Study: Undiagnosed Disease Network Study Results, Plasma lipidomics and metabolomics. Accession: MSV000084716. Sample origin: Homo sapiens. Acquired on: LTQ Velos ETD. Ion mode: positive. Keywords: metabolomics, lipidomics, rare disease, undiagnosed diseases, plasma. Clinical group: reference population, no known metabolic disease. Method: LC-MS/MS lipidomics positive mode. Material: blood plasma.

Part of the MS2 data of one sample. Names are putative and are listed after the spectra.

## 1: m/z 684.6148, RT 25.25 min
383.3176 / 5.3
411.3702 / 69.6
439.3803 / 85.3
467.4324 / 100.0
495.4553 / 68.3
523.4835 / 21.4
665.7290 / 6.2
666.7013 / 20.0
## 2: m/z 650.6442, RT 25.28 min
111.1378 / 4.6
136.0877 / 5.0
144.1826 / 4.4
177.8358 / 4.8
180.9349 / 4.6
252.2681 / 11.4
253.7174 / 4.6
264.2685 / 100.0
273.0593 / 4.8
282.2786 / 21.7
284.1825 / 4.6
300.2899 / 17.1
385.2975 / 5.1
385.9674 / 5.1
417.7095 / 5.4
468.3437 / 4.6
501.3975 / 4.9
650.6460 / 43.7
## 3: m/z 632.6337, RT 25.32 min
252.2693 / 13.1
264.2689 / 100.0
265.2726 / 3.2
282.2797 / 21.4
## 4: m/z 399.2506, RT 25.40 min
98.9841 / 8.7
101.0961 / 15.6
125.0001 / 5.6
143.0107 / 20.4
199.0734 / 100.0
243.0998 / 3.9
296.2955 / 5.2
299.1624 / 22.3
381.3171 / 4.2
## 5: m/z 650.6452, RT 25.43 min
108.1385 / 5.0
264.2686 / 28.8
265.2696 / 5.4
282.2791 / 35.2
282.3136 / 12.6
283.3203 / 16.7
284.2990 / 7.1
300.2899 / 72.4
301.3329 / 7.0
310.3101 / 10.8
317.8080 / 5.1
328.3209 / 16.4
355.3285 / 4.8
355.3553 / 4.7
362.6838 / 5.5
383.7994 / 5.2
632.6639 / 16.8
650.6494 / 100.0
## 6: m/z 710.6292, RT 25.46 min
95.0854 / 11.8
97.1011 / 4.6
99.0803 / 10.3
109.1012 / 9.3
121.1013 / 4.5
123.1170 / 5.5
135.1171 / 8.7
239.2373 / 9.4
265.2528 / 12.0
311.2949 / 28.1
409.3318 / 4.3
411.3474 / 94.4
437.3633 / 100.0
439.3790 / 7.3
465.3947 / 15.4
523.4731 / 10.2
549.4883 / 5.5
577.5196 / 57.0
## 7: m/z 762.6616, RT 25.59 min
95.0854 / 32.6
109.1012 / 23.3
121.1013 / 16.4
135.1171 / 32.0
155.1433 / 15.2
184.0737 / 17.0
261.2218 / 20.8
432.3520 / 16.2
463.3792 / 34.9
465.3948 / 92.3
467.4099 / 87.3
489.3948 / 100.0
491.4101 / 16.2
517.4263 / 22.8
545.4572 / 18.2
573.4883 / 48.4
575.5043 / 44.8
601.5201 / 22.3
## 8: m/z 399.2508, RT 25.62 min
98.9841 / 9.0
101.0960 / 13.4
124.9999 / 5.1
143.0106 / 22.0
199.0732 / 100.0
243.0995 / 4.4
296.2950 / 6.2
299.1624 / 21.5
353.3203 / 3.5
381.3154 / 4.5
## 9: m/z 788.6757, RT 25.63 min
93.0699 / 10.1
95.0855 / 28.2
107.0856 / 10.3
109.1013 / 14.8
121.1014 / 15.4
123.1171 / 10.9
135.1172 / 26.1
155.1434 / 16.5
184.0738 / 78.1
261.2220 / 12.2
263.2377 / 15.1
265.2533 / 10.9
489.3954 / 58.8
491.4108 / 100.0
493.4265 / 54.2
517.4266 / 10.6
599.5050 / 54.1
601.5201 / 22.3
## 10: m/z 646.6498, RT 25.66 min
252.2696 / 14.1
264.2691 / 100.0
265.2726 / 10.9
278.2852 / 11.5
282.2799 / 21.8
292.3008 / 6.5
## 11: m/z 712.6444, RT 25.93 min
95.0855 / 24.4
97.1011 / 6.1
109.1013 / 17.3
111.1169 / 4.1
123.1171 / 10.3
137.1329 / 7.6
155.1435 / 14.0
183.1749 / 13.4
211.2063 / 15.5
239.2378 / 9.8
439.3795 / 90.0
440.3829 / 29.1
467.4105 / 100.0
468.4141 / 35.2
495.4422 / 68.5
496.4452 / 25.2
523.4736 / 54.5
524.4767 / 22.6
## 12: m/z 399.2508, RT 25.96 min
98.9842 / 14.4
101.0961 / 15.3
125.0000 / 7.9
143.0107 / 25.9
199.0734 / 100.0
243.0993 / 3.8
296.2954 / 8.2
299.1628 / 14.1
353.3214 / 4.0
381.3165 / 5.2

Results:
1 (684.6148): Composition C41H82NO6+; not identified further. Class: Glycerolipids. Estimated probability 0.92.
Peak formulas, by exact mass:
- 383.3176 C23H43O4+
- 439.3803 C27H51O4+
2 (650.6442): Level 3: Cer 18:1;O2/24:0 | C42H83NO3 | [M+H]+.
Peak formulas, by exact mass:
- 252.2681 C17H34N+
- 264.2685 C18H34N+
- 282.2786 C18H36NO+
- 300.2899 C18H38NO2+
- 650.6460 C42H84NO3+ precursor
3 (632.6337): Fragments are those of a ceramide. Mass fits Cer 18:1;O2/24:0, C42H83NO3, as [M+H-H2O]+.
Peak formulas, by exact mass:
- 252.2693 C17H34N+
- 264.2689 C18H34N+
- 282.2797 C18H36NO+
4 (399.2506): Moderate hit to Tri(butoxyethyl)phosphate, C(CC)COCCOP(=O)(OCCOCCCC)OCCOCCCC; C18H39O7P as [M+H]+. The formula is firmer than the structure. Belongs to Organic phosphoric acids and derivatives.
Peak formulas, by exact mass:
- 98.9841 H4O4P+
- 101.0961 C6H13O+
- 125.0001 C2H6O4P+
- 143.0107 C2H8O5P+
- 199.0734 C6H16O5P+
- 243.0998 C8H20O6P+ loss of C10H20O
- 299.1624 C12H28O6P+ loss of C6H12O
5 (650.6452): Cer 18:1;O2/24:0, C42H83NO3, [M+H]+; ceramide by its class-specific fragments.
Peak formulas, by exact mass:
- 264.2686 C18H34N+
- 282.2791 C18H36NO+
- 300.2899 C18H38NO2+
- 310.3101 C20H40NO+
- 328.3209 C20H42NO2+
- 650.6494 C42H84NO3+ precursor
6 (710.6292): triacylglycerol; TG 40:1; C43H80O6; [M+NH4]+.
Peak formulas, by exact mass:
- 95.0854 C7H11+
- 97.1011 C7H13+
- 99.0803 C6H11O+
- 109.1012 C8H13+
- 121.1013 C9H13+
- 123.1170 C9H15+
- 135.1171 C10H15+
- 239.2373 C16H31O+
- 265.2528 C18H33O+
- 311.2949 C20H39O2+
- 409.3318 C25H45O4+
- 411.3474 C25H47O4+
- 437.3633 C27H49O4+
- 439.3790 C27H51O4+
- 465.3947 C29H53O4+
- 523.4731 C33H63O4+ loss of C10H21NO2
- 549.4883 C35H65O4+ loss of C8H19NO2
- 577.5196 C37H69O4+ loss of C6H15NO2
7 (762.6616): Level 3: TG 44:3 | C47H84O6 | [M+NH4]+.
Peak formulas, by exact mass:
- 95.0854 C7H11+
- 109.1012 C8H13+
- 121.1013 C9H13+
- 135.1171 C10H15+
- 155.1433 C10H19O+
- 261.2218 C18H29O+
- 463.3792 C29H51O4+
- 465.3948 C29H53O4+
- 467.4099 C29H55O4+
- 489.3948 C31H53O4+
- 491.4101 C31H55O4+
- 517.4263 C33H57O4+
- 545.4572 C35H61O4+
- 573.4883 C37H65O4+ loss of C10H23NO2
- 575.5043 C37H67O4+ loss of C10H21NO2
- 601.5201 C39H69O4+ loss of C8H19NO2
8 (399.2508): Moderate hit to Tri(butoxyethyl)phosphate, CCCCOCCOP(=O)(OCCOCCCC)OCCOCCCC; C18H39O7P as [M+H]+. The formula is firmer than the structure.
Peak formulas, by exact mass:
- 98.9841 H4O4P+
- 101.0960 C6H13O+
- 124.9999 C2H6O4P+
- 143.0106 C2H8O5P+
- 199.0732 C6H16O5P+
- 243.0995 C8H20O6P+ loss of C10H20O
- 299.1624 C12H28O6P+ loss of C6H12O
9 (788.6757): triacylglycerol; TG 46:4; C49H86O6; [M+NH4]+. Only the total of carbons and double bonds is known.
Peak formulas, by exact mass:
- 93.0699 C7H9+
- 95.0855 C7H11+
- 107.0856 C8H11+
- 109.1013 C8H13+
- 121.1014 C9H13+
- 123.1171 C9H15+
- 135.1172 C10H15+
- 155.1434 C10H19O+
- 261.2220 C18H29O+
- 263.2377 C18H31O+
- 265.2533 C18H33O+
- 489.3954 C31H53O4+
- 491.4108 C31H55O4+
- 493.4265 C31H57O4+
- 517.4266 C33H57O4+
- 599.5050 C39H67O4+ loss of C10H23NO2
- 601.5201 C39H69O4+ loss of C10H21NO2
10 (646.6498): [M+H-H2O]+ of Cer 18:1;O2/25:0, C43H85NO3 (rule-based lipid annotation).
Peak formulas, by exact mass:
- 252.2696 C17H34N+
- 264.2691 C18H34N+
- 278.2852 C19H36N+
- 282.2799 C18H36NO+
- 292.3008 C20H38N+
11 (712.6444): Lipid: TG 40:0 (C43H82O6, [M+NH4]+).
Peak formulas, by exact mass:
- 95.0855 C7H11+
- 97.1011 C7H13+
- 109.1013 C8H13+
- 111.1169 C8H15+
- 123.1171 C9H15+
- 137.1329 C10H17+
- 155.1435 C10H19O+
- 183.1749 C12H23O+
- 211.2063 C14H27O+
- 239.2378 C16H31O+
- 439.3795 C27H51O4+
- 467.4105 C29H55O4+
- 495.4422 C31H59O4+
- 523.4736 C33H63O4+ loss of C10H23NO2
12 (399.2508): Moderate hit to Tri(butoxyethyl)phosphate, CCCCOCCOP(=O)(OCCOCCCC)OCCOCCCC; C18H39O7P as [M+H]+. The formula is firmer than the structure.
Peak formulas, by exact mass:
- 125.0000 C2H6O4P+
- 143.0107 C2H8O5P+
- 199.0734 C6H16O5P+
- 243.0993 C8H20O6P+ loss of C10H20O
- 299.1628 C12H28O6P+ loss of C6H12O
